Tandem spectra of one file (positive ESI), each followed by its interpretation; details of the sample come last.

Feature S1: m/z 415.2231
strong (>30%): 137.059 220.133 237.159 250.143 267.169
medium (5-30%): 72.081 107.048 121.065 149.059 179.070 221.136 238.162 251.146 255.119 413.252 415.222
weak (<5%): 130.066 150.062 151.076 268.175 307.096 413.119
C23H31N2O5+; most likely C23H30N2O5 as [M+H]+. No structure assigned. Likely class: Phenols. (p = 0.95). It comes off at 235 s.
Ranked candidates for C23H30N2O5 [M+H]+: COc1cc(CCC(=O)NCCCCNC(=O)CCc2ccc(O)cc2)ccc1O (in silico): 0.20; other: 0.80
Annotated peaks: m/z 72.081 C4H10N+; m/z 107.048 C7H7O+; m/z 121.065 C8H9O+; m/z 130.066 C9H8N+; m/z 137.059 C8H9O2+; m/z 149.059 C9H9O2+; m/z 151.076 C9H11O2+; m/z 179.070 C10H11O3+; m/z 220.133 C13H18NO2+; m/z 237.159 C13H21N2O2+; m/z 250.143 C14H20NO3+; m/z 267.169 C14H23N2O3+; m/z 415.222 C23H31N2O5+ precursor

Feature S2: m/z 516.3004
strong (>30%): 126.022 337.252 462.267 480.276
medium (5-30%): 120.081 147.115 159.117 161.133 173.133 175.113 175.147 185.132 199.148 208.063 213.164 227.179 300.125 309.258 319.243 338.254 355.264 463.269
[M+H]+ of taurohyocholic acid (C26H45NO7S); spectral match. CC(CCC(=O)NCCS(=O)(=O)O)C1CCC2C3C(O)C(O)C4CC(O)CCC4(C)C3CCC12C. It comes off at 251 s.
Annotated peaks: m/z 126.022 C2H8NO3S+; m/z 147.115 C11H15+; m/z 159.117 C12H15+; m/z 161.133 C12H17+; m/z 173.133 C13H17+; m/z 175.147 C13H19+; m/z 185.132 C14H17+; m/z 199.148 C15H19+; m/z 208.063 C7H14NO4S+ from *C(C)CCC(=O)NCCS(=O)(=O)O; m/z 213.164 C16H21+; m/z 227.179 C17H23+; m/z 300.125 C14H22NO4S+; m/z 462.267 C26H40NO4S+ (loss of 3 H2O); m/z 480.276 C26H42NO5S+ (loss of 2 H2O)

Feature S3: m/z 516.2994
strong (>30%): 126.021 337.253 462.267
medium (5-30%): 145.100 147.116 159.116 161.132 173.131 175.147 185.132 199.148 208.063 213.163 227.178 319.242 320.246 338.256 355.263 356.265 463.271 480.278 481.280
taurohyocholic acid, C26H45NO7S, [M+H]+, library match (level 2). SMILES CC(CCC(=O)NCCS(=O)(=O)O)C1CCC2C3C(O)C(O)C4CC(O)CCC4(C)C3CCC12C. Compound class: Lipids and lipid-like molecules / Steroids and steroid derivatives. It comes off at 253 s.
Annotated peaks: m/z 126.021 C2H8NO3S+; m/z 145.100 C11H13+; m/z 147.116 C11H15+; m/z 159.116 C12H15+; m/z 161.132 C12H17+; m/z 173.131 C13H17+; m/z 175.147 C13H19+; m/z 185.132 C14H17+; m/z 199.148 C15H19+; m/z 208.063 C7H14NO4S+ from *C(C)CCC(=O)NCCS(=O)(=O)O; m/z 213.163 C16H21+; m/z 227.178 C17H23+; m/z 319.242 C24H31+; m/z 462.267 C26H40NO4S+ (loss of 3 H2O); m/z 480.278 C26H42NO5S+ (loss of 2 H2O)

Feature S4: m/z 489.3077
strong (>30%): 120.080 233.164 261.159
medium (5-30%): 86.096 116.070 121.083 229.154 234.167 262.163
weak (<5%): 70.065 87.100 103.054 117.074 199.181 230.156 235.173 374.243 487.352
Ion formula C26H41N4O5+; adduct and structure open. Likely class: Polypeptides. (p = 1.00). It comes off at 239 s.
Annotated peaks: m/z 86.096 C5H12N+; m/z 116.070 C5H10NO2+; m/z 120.080 C8H10N+; m/z 229.154 C11H21N2O3+; m/z 233.164 C14H21N2O+; m/z 261.159 C15H21N2O2+

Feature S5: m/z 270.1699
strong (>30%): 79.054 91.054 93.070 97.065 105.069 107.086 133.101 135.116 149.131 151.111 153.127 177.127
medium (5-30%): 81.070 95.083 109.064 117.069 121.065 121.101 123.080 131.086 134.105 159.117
C14H24NO4+; most likely C14H23NO4 as [M+H]+. No structure assigned. (p = 0.96). It comes off at 226 s.
Ranked candidates for C14H23NO4 [M+H]+: CCCCCC1C(=O)CCC1CC(=O)NCC(=O)O (in silico): 0.12; other: 0.88
Annotated peaks: m/z 79.054 C6H7+; m/z 81.070 C6H9+; m/z 91.054 C7H7+; m/z 93.070 C7H9+; m/z 97.065 C6H9O+; m/z 105.069 C8H9+; m/z 107.086 C8H11+; m/z 109.064 C7H9O+; m/z 117.069 C9H9+; m/z 121.065 C8H9O+; m/z 121.101 C9H13+; m/z 123.080 C8H11O+; m/z 131.086 C10H11+; m/z 133.101 C10H13+; m/z 135.116 C10H15+; m/z 149.131 C11H17+; m/z 151.111 C10H15O+; m/z 153.127 C10H17O+; m/z 159.117 C12H15+; m/z 177.127 C12H17O+ (loss of C2H7NO3)

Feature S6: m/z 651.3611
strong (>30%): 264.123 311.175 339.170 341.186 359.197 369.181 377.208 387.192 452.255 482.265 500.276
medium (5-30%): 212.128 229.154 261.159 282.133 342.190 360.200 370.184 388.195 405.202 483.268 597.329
C32H51N4O10+; most likely C32H50N4O10 as [M+H]+. No structure assigned. (p = 0.94). It comes off at 233 s.
Ranked candidates for C32H50N4O10 [M+H]+: CC(C)CC(NC(=O)C(Cc1ccccc1)NCC(=O)C(O)C(O)C(O)CO)C(=O)NC(CC(C)C)C(=O)N1CCCC1C(=O)O (in silico): 0.18; other: 0.82
Annotated peaks: m/z 212.128 C11H18NO3+; m/z 229.154 C11H21N2O3+; m/z 261.159 C15H21N2O2+; m/z 264.123 C14H18NO4+; m/z 282.133 C14H20NO5+; m/z 311.175 C19H23N2O2+; m/z 359.197 C20H27N2O4+; m/z 369.181 C21H25N2O4+; m/z 377.208 C20H29N2O5+; m/z 387.192 C21H27N2O5+; m/z 405.202 C21H29N2O6+; m/z 500.276 C27H38N3O6+; m/z 597.329 C32H45N4O7+ (loss of 3 H2O)

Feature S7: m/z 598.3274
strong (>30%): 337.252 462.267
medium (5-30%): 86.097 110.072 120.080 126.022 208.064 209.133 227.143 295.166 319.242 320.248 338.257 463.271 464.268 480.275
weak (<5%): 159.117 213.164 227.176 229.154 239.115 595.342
Not annotated. It comes off at 244 s.

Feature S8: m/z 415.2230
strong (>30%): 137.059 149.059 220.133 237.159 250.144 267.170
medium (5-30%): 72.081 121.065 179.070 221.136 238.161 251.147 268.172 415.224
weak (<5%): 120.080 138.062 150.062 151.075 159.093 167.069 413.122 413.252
C23H31N2O5+; most likely C23H30N2O5 as [M+H]+. No structure assigned. Likely class: Phenols. (p = 0.98). It comes off at 234 s.
Ranked candidates for C23H30N2O5 [M+H]+: COc1cc(CCC(=O)NCCCCNC(=O)CCc2ccc(O)cc2)ccc1O (in silico): 0.20; other: 0.80
Annotated peaks: m/z 72.081 C4H10N+; m/z 121.065 C8H9O+; m/z 137.059 C8H9O2+; m/z 149.059 C9H9O2+; m/z 179.070 C10H11O3+; m/z 220.133 C13H18NO2+; m/z 237.159 C13H21N2O2+; m/z 250.144 C14H20NO3+; m/z 267.170 C14H23N2O3+; m/z 415.224 C23H31N2O5+ precursor

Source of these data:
Sample origin: Mus musculus
MS platform: maXis
Preparation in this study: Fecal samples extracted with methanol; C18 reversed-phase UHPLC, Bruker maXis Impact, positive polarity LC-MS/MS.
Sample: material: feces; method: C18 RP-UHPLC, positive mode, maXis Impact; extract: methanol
Study: SEED Mouse Fecal
